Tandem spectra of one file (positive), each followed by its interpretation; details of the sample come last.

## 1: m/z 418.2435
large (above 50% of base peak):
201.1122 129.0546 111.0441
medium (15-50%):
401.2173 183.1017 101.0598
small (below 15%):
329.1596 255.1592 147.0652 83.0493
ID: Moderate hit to (AA-BD)2 cylic, O=C1CCCCC(=O)OCCCCOC(=O)CCCCC(=O)OCCCCO1; C20H32O8 as [M+NH4]+. The formula is firmer than the structure. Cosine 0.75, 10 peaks. It comes off at 9.6 min.
Peak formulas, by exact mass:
  83.0493: C5H7O+
  101.0598: C5H9O2+
  111.0441: C6H7O2+
  129.0546: C6H9O3+
  147.0652: C6H11O4+
  183.1017: C10H15O3+
  201.1122: C10H17O4+
  255.1592: C14H23O4+ loss of C6H13NO4
  401.2173: C20H33O8+ loss of NH3

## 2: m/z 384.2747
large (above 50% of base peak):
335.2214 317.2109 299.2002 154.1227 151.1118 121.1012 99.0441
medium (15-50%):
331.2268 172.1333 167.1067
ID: Best ion formula, uncertain: C21H38NO5+. Confidence 0.84. It comes off at 9.7 min.
Peak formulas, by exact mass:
  99.0441: C5H7O2+
  151.1118: C10H15O+
  154.1227: C9H16NO+
  167.1067: C10H15O2+
  172.1333: C9H18NO2+
  299.2002: C20H27O2+ loss of CH11NO3
  317.2109: C20H29O3+ loss of CH9NO2
  331.2268: C21H31O3+ loss of 2 H2O + NH3
  335.2214: C20H31O4+ loss of CH7NO

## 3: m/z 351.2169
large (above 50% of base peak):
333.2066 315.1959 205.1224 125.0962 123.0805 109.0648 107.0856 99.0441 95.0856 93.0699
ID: The ion is C20H31O5+. Confidence 0.95. It comes off at 9.7 min.
Peak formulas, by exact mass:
  93.0699: C7H9+
  95.0856: C7H11+
  99.0441: C5H7O2+
  107.0856: C8H11+
  109.0648: C7H9O+
  125.0962: C8H13O+
  205.1224: C13H17O2+ loss of C7H14O3
  315.1959: C20H27O3+ loss of 2 H2O
  333.2066: C20H29O4+ loss of H2O

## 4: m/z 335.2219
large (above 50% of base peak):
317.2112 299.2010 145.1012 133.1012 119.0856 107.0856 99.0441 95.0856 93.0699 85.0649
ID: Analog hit: Dihydroartemisinin | CC1CCC2C(C)C(O)OC3OC4(C)CCC1C32OO4 | [M+H-H2O]+ | delta +68.0626 | +C5H8. That gives C20H31O4+. The link is tentative. May be an in-source fragment of scan 2. It comes off at 9.7 min.
Peak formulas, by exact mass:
  85.0649: C5H9O+
  93.0699: C7H9+
  95.0856: C7H11+
  107.0856: C8H11+
  119.0856: C9H11+
  299.2010: C20H27O2+ loss of 2 H2O
  317.2112: C20H29O3+ loss of H2O

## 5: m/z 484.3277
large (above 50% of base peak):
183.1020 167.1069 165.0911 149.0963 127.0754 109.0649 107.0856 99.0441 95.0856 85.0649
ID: Likely formula C26H42O7 ([M+NH4]+, ion C26H46NO7+). Confidence 0.94. It comes off at 9.7 min.
Peak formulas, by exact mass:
  85.0649: C5H9O+
  95.0856: C7H11+
  99.0441: C5H7O2+
  107.0856: C8H11+
  109.0649: C7H9O+
  127.0754: C7H11O2+
  165.0911: C10H13O2+
  167.1069: C10H15O2+
  183.1020: C10H15O3+

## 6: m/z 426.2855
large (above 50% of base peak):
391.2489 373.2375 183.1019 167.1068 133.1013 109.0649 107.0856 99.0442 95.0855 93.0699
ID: Likely formula C23H36O6 ([M+NH4]+, ion C23H40NO6+). Confidence 0.90. It comes off at 9.7 min.
Peak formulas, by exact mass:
  93.0699: C7H9+
  95.0855: C7H11+
  99.0442: C5H7O2+
  107.0856: C8H11+
  109.0649: C7H9O+
  167.1068: C10H15O2+
  183.1019: C10H15O3+
  373.2375: C23H33O4+ loss of 2 H2O + NH3
  391.2489: C23H35O5+ loss of H2O + NH3

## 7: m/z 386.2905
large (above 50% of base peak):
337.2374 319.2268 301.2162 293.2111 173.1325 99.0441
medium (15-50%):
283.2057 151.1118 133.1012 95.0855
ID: Likely formula C21H36O5 ([M+NH4]+, ion C21H40NO5+). Confidence 0.96. It comes off at 9.8 min.
Peak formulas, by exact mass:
  95.0855: C7H11+
  99.0441: C5H7O2+
  151.1118: C10H15O+
  173.1325: C13H17+
  283.2057: C20H27O+ loss of CH13NO4
  293.2111: C18H29O3+ loss of C3H11NO2
  301.2162: C20H29O2+ loss of CH11NO3
  319.2268: C20H31O3+ loss of CH9NO2
  337.2374: C20H33O4+ loss of CH7NO

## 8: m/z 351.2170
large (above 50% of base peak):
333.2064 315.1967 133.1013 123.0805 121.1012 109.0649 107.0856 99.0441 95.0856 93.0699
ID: The ion is C20H31O5+. Confidence 0.95. It comes off at 9.8 min.
Peak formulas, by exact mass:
  93.0699: C7H9+
  95.0856: C7H11+
  99.0441: C5H7O2+
  107.0856: C8H11+
  109.0649: C7H9O+
  315.1967: C20H27O3+ loss of 2 H2O
  333.2064: C20H29O4+ loss of H2O

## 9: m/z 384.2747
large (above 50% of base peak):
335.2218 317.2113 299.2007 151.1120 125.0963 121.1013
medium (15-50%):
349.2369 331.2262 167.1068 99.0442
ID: Likely formula C21H34O5 ([M+NH4]+, ion C21H38NO5+). Confidence 0.98. It comes off at 9.8 min.
Peak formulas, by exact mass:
  99.0442: C5H7O2+
  125.0963: C8H13O+
  151.1120: C10H15O+
  167.1068: C10H15O2+
  299.2007: C20H27O2+ loss of CH11NO3
  317.2113: C20H29O3+ loss of CH9NO2
  331.2262: C21H31O3+ loss of 2 H2O + NH3
  335.2218: C20H31O4+ loss of CH7NO
  349.2369: C21H33O4+ loss of H2O + NH3

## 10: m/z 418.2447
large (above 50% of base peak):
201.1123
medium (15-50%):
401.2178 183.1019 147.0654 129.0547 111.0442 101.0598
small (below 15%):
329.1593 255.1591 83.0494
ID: The ion is C20H36NO8+. Confidence 1.00. It comes off at 9.8 min.
Peak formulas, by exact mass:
  83.0494: C5H7O+
  101.0598: C5H9O2+
  111.0442: C6H7O2+
  129.0547: C6H9O3+
  147.0654: C6H11O4+
  183.1019: C10H15O3+
  201.1123: C10H17O4+
  255.1591: C14H23O4+ loss of C6H13NO4
  329.1593: C16H25O7+ loss of C4H11NO
  401.2178: C20H33O8+ loss of NH3

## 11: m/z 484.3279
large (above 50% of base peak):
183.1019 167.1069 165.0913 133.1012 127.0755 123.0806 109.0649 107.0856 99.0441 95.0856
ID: Likely formula C26H42O7 ([M+NH4]+, ion C26H46NO7+). Confidence 0.94. It comes off at 9.8 min.
Peak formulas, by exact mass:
  95.0856: C7H11+
  99.0441: C5H7O2+
  107.0856: C8H11+
  109.0649: C7H9O+
  127.0755: C7H11O2+
  165.0913: C10H13O2+
  167.1069: C10H15O2+
  183.1019: C10H15O3+

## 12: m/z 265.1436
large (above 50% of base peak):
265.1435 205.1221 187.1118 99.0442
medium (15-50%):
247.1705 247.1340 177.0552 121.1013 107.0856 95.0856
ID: The ion is C15H21O4+. Confidence 1.00. It comes off at 9.9 min.
Peak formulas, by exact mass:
  95.0856: C7H11+ loss of C8H10O4
  99.0442: C5H7O2+ loss of C10H14O2
  107.0856: C8H11+ loss of C7H10O4
  177.0552: C10H9O3+ loss of C5H12O
  187.1118: C13H15O+ loss of C2H6O3
  205.1221: C13H17O2+ loss of C2H4O2
  247.1340: C15H19O3+ loss of H2O
  265.1435: C15H21O4+ (precursor)

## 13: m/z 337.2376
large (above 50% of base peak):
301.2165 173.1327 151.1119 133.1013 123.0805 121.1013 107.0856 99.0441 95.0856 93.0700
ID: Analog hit: FA 18:2;O3 | [M+H-2H2O]+ | delta +44.0262 | +C2H4O. Ion formula C20H33O4+. The scaffold is a hypothesis. It comes off at 9.9 min.
Peak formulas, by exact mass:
  93.0700: C7H9+
  95.0856: C7H11+
  99.0441: C5H7O2+
  107.0856: C8H11+
  151.1119: C10H15O+ loss of C10H18O3
  173.1327: C13H17+ loss of C7H16O4
  301.2165: C20H29O2+ loss of 2 H2O

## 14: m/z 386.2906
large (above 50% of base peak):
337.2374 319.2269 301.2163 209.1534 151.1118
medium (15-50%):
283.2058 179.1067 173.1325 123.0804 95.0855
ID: The ion is C21H40NO5+. Confidence 0.99. It comes off at 9.9 min.
Peak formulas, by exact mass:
  95.0855: C7H11+
  151.1118: C10H15O+
  173.1325: C13H17+
  179.1067: C11H15O2+
  209.1534: C13H21O2+ loss of C8H19NO3
  283.2058: C20H27O+ loss of CH13NO4
  301.2163: C20H29O2+ loss of CH11NO3
  319.2269: C20H31O3+ loss of CH9NO2
  337.2374: C20H33O4+ loss of CH7NO

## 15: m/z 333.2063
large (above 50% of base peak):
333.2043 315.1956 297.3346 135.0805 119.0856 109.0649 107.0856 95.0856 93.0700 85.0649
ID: The ion is C20H29O4+. Confidence 1.00. It comes off at 9.9 min.
Peak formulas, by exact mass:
  85.0649: C5H9O+
  93.0700: C7H9+
  95.0856: C7H11+
  107.0856: C8H11+
  109.0649: C7H9O+
  119.0856: C9H11+
  315.1956: C20H27O3+ loss of H2O
  333.2043: C20H29O4+ (precursor)

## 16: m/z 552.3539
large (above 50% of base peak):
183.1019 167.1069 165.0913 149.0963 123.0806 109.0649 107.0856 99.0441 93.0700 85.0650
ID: Likely formula C30H46O8 ([M+NH4]+, ion C30H50NO8+). Confidence 0.99. It comes off at 9.9 min.
Peak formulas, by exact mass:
  85.0650: C5H9O+
  93.0700: C7H9+
  99.0441: C5H7O2+
  107.0856: C8H11+
  109.0649: C7H9O+
  165.0913: C10H13O2+
  167.1069: C10H15O2+
  183.1019: C10H15O3+

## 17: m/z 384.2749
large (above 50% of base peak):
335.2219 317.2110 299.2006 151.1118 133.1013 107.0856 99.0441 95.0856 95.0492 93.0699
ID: Likely formula C21H34O5 ([M+NH4]+, ion C21H38NO5+). Confidence 0.97. It comes off at 10.0 min.
Peak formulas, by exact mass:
  93.0699: C7H9+
  95.0492: C6H7O+
  95.0856: C7H11+
  99.0441: C5H7O2+
  107.0856: C8H11+
  151.1118: C10H15O+
  299.2006: C20H27O2+ loss of CH11NO3
  317.2110: C20H29O3+ loss of CH9NO2
  335.2219: C20H31O4+ loss of CH7NO

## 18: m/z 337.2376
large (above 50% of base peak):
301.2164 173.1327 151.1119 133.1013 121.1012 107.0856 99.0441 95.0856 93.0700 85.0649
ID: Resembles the [M+H-2H2O]+ spectrum of FA 18:2;O3 (m/z 293.2111); the precursor differs by +C2H4O. That gives C20H33O4+. Treat the relationship as a lead only. It comes off at 10.0 min.
Peak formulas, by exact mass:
  93.0700: C7H9+
  95.0856: C7H11+
  99.0441: C5H7O2+
  107.0856: C8H11+
  151.1119: C10H15O+ loss of C10H18O3
  173.1327: C13H17+ loss of C7H16O4
  301.2164: C20H29O2+ loss of 2 H2O

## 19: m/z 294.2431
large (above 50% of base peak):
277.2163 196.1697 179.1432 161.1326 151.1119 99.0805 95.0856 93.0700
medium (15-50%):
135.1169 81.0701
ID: The ion is C18H32NO2+. Confidence 0.99. It comes off at 10.0 min.
Peak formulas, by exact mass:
  81.0701: C6H9+
  93.0700: C7H9+
  95.0856: C7H11+ loss of C11H21NO2
  99.0805: C6H11O+ loss of C12H21NO
  135.1169: C10H15+ loss of C8H17NO2
  151.1119: C10H15O+ loss of C8H17NO
  161.1326: C12H17+ loss of C6H15NO2
  179.1432: C12H19O+ loss of C6H13NO
  196.1697: C12H22NO+ loss of C6H10O
  277.2163: C18H29O2+ loss of NH3

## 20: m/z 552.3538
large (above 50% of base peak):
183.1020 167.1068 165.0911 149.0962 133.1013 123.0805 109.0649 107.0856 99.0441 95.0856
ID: Likely formula C30H46O8 ([M+NH4]+, ion C30H50NO8+). Confidence 0.99. It comes off at 10.0 min.
Peak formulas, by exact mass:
  95.0856: C7H11+
  99.0441: C5H7O2+
  107.0856: C8H11+
  109.0649: C7H9O+
  165.0911: C10H13O2+
  167.1068: C10H15O2+
  183.1020: C10H15O3+

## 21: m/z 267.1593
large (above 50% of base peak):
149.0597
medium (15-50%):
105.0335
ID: The ion is C15H23O4+. Class: Benzene and substituted derivatives. Confidence 1.00. It comes off at 10.1 min.
Peak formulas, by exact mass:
  105.0335: C7H5O+ loss of C8H18O3
  149.0597: C9H9O2+ loss of C6H14O2

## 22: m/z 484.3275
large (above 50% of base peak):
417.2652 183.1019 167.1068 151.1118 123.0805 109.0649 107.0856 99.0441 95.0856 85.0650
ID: Likely formula C26H42O7 ([M+NH4]+, ion C26H46NO7+). Confidence 0.94. It comes off at 10.1 min.
Peak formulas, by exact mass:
  85.0650: C5H9O+
  95.0856: C7H11+
  99.0441: C5H7O2+
  107.0856: C8H11+
  109.0649: C7H9O+
  151.1118: C10H15O+
  167.1068: C10H15O2+
  183.1019: C10H15O3+

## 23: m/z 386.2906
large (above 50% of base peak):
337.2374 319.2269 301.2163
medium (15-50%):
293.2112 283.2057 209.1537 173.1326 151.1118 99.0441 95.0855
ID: Likely formula C21H36O5 ([M+NH4]+, ion C21H40NO5+). Confidence 0.98. It comes off at 10.1 min.
Peak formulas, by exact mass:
  95.0855: C7H11+
  99.0441: C5H7O2+
  151.1118: C10H15O+
  173.1326: C13H17+
  209.1537: C13H21O2+ loss of C8H19NO3
  283.2057: C20H27O+ loss of CH13NO4
  293.2112: C18H29O3+ loss of C3H11NO2
  301.2163: C20H29O2+ loss of CH11NO3
  319.2269: C20H31O3+ loss of CH9NO2
  337.2374: C20H33O4+ loss of CH7NO

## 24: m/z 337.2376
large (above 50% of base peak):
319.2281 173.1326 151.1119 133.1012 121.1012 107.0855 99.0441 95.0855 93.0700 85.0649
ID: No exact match. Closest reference: FA 18:2;O3 ([M+H-2H2O]+ 293.2111), shifted by +44.0262 (+C2H4O). That gives C20H33O4+. The scaffold is a hypothesis. Co-elutes with scan 23, which gives this ion as a fragment: possibly formed in the source. It comes off at 10.1 min.
Peak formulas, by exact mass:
  93.0700: C7H9+
  95.0855: C7H11+
  99.0441: C5H7O2+
  107.0855: C8H11+
  151.1119: C10H15O+ loss of C10H18O3
  173.1326: C13H17+ loss of C7H16O4

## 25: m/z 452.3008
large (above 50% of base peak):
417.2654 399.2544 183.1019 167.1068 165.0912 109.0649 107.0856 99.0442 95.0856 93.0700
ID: Likely formula C25H38O6 ([M+NH4]+, ion C25H42NO6+). Confidence 0.94. It comes off at 10.1 min.
Peak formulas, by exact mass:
  93.0700: C7H9+
  95.0856: C7H11+
  99.0442: C5H7O2+
  107.0856: C8H11+
  109.0649: C7H9O+
  165.0912: C10H13O2+
  167.1068: C10H15O2+
  183.1019: C10H15O3+
  399.2544: C25H35O4+ loss of 2 H2O + NH3

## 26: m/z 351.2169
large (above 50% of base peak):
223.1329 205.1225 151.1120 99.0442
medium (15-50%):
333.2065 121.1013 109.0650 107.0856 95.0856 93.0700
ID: Best ion formula, uncertain: C20H31O5+. Confidence 0.75. It comes off at 10.1 min.
Peak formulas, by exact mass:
  93.0700: C7H9+
  95.0856: C7H11+
  99.0442: C5H7O2+
  107.0856: C8H11+
  109.0650: C7H9O+
  151.1120: C10H15O+
  205.1225: C13H17O2+ loss of C7H14O3
  223.1329: C13H19O3+ loss of C7H12O2
  333.2065: C20H29O4+ loss of H2O

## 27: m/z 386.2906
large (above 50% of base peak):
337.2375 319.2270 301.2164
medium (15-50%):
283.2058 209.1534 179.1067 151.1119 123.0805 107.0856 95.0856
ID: Likely formula C21H36O5 ([M+NH4]+, ion C21H40NO5+). Confidence 0.98. It comes off at 10.2 min.
Peak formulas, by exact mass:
  95.0856: C7H11+
  107.0856: C8H11+
  151.1119: C10H15O+
  179.1067: C11H15O2+
  209.1534: C13H21O2+ loss of C8H19NO3
  283.2058: C20H27O+ loss of CH13NO4
  301.2164: C20H29O2+ loss of CH11NO3
  319.2270: C20H31O3+ loss of CH9NO2
  337.2375: C20H33O4+ loss of CH7NO

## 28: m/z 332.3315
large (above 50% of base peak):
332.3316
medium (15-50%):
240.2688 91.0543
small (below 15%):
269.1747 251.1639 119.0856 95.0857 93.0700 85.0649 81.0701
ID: The ion is C23H42N+. Class: Benzene and substituted derivatives. Confidence 0.99. It comes off at 10.2 min.
Peak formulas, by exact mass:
  81.0701: C6H9+
  91.0543: C7H7+
  93.0700: C7H9+
  95.0857: C7H11+
  119.0856: C9H11+
  240.2688: C16H34N+ loss of C7H8
  332.3316: C23H42N+ (precursor)

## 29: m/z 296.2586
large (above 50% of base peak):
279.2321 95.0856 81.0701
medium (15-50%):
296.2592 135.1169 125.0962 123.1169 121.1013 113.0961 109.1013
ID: The ion is C18H34NO2+. Confidence 1.00. It comes off at 10.2 min.
Peak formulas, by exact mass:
  81.0701: C6H9+
  95.0856: C7H11+
  109.1013: C8H13+ loss of C10H21NO2
  113.0961: C7H13O+ loss of C11H21NO
  123.1169: C9H15+ loss of C9H19NO2
  125.0962: C8H13O+ loss of C10H21NO
  135.1169: C10H15+ loss of C8H19NO2
  279.2321: C18H31O2+ loss of NH3
  296.2592: C18H34NO2+ (precursor)

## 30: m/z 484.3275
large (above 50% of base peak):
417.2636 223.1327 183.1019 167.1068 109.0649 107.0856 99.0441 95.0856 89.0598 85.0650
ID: Likely formula C26H42O7 ([M+NH4]+, ion C26H46NO7+). Confidence 0.93. It comes off at 10.2 min.
Peak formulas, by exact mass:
  85.0650: C5H9O+
  95.0856: C7H11+
  99.0441: C5H7O2+
  107.0856: C8H11+
  109.0649: C7H9O+
  167.1068: C10H15O2+
  183.1019: C10H15O3+
  223.1327: C13H19O3+
  417.2636: C25H37O5+ loss of CH9NO2

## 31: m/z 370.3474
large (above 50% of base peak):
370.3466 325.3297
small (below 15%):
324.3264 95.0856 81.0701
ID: Unassigned. It comes off at 10.3 min.

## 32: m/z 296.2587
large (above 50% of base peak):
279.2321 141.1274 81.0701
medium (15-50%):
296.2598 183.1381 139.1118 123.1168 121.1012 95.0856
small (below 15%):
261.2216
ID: The ion is C18H34NO2+. Confidence 1.00. It comes off at 10.3 min.
Peak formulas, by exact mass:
  81.0701: C6H9+
  95.0856: C7H11+
  123.1168: C9H15+ loss of C9H19NO2
  139.1118: C9H15O+ loss of C9H19NO
  141.1274: C9H17O+ loss of C9H17NO
  183.1381: C11H19O2+ loss of C7H15N
  261.2216: C18H29O+ loss of H2O + NH3
  279.2321: C18H31O2+ loss of NH3
  296.2598: C18H34NO2+ (precursor)

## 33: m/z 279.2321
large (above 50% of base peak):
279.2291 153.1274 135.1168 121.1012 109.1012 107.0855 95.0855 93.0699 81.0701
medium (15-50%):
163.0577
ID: The ion is C18H31O2+. Class: Fatty Acyls. Confidence 1.00. It comes off at 10.3 min.
Peak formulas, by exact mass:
  81.0701: C6H9+ loss of C12H22O2
  93.0699: C7H9+ loss of C11H22O2
  95.0855: C7H11+ loss of C11H20O2
  107.0855: C8H11+ loss of C10H20O2
  109.1012: C8H13+ loss of C10H18O2
  135.1168: C10H15+ loss of C8H16O2
  153.1274: C10H17O+ loss of C8H14O
  279.2291: C18H31O2+ (precursor)

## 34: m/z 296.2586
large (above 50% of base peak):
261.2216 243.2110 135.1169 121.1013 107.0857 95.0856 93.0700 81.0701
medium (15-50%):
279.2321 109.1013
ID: The ion is C18H34NO2+. Confidence 0.99. It comes off at 10.5 min.
Peak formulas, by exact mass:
  81.0701: C6H9+
  93.0700: C7H9+
  95.0856: C7H11+
  107.0857: C8H11+ loss of C10H23NO2
  109.1013: C8H13+ loss of C10H21NO2
  135.1169: C10H15+ loss of C8H19NO2
  243.2110: C18H27+ loss of 2 H2O + NH3
  261.2216: C18H29O+ loss of H2O + NH3
  279.2321: C18H31O2+ loss of NH3

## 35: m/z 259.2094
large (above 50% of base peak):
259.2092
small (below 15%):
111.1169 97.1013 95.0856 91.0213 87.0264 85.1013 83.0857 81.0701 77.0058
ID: Likely formula C15H30OS ([M+H]+, ion C15H31OS+). Confidence 0.91. It comes off at 10.6 min.
Peak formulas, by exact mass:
  77.0058: C2H5OS+ loss of C13H26
  81.0701: C6H9+ loss of C9H22OS
  83.0857: C6H11+ loss of C9H20OS
  85.1013: C6H13+ loss of C9H18OS
  87.0264: C4H7S+ loss of C11H24O
  91.0213: C3H7OS+ loss of C12H24
  95.0856: C7H11+ loss of C8H20OS
  97.1013: C7H13+ loss of C8H18OS
  111.1169: C8H15+ loss of C7H16OS
  259.2092: C15H31OS+ (precursor)

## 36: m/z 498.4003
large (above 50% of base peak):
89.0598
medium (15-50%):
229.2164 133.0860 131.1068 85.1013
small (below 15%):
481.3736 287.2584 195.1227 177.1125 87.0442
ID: Likely formula C25H52O8 ([M+NH4]+, ion C25H56NO8+). Class: Organooxygen compounds. Confidence 0.95. It comes off at 10.6 min.
Peak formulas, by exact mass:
  85.1013: C6H13+
  87.0442: C4H7O2+
  89.0598: C4H9O2+
  131.1068: C7H15O2+
  177.1125: C8H17O4+
  195.1227: C8H19O5+
  229.2164: C14H29O2+
  481.3736: C25H53O8+ loss of NH3

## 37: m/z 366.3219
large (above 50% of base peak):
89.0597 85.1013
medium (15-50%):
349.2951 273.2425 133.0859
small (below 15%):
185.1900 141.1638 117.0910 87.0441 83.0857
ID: Likely formula C19H40O5 ([M+NH4]+, ion C19H44NO5+). Class: Organooxygen compounds. Confidence 0.99. It comes off at 10.6 min.
Peak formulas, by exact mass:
  83.0857: C6H11+
  85.1013: C6H13+
  87.0441: C4H7O2+
  117.0910: C6H13O2+
  141.1638: C10H21+
  185.1900: C12H25O+ loss of C7H19NO4
  273.2425: C16H33O3+ loss of C3H11NO2
  349.2951: C19H41O5+ loss of NH3

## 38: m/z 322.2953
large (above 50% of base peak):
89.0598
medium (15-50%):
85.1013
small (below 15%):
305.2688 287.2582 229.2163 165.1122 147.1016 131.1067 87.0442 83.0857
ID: Likely formula C17H36O4 ([M+NH4]+, ion C17H40NO4+). Confidence 0.99. It comes off at 10.7 min.
Structure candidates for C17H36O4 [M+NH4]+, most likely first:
  CCCCCCCCCCOCCOCCOCC(C)O (in silico) (16%)
  something else (84%)
Peak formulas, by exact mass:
  83.0857: C6H11+
  85.1013: C6H13+
  87.0442: C4H7O2+
  131.1067: C7H15O2+ loss of C10H25NO2
  147.1016: C7H15O3+ loss of C10H25NO
  229.2163: C14H29O2+ loss of C3H11NO2
  287.2582: C17H35O3+ loss of H2O + NH3
  305.2688: C17H37O4+ loss of NH3

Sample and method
Source given for the study: environmental samples
Mass spectrometer: Q Exactive
Study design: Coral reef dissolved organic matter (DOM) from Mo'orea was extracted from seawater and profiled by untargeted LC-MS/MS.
Setting: coral reef, Mo'orea
Material: seawater DOM (PPL extract)
Method: Q Exactive LC-MS/MS, PPL extract
Dataset: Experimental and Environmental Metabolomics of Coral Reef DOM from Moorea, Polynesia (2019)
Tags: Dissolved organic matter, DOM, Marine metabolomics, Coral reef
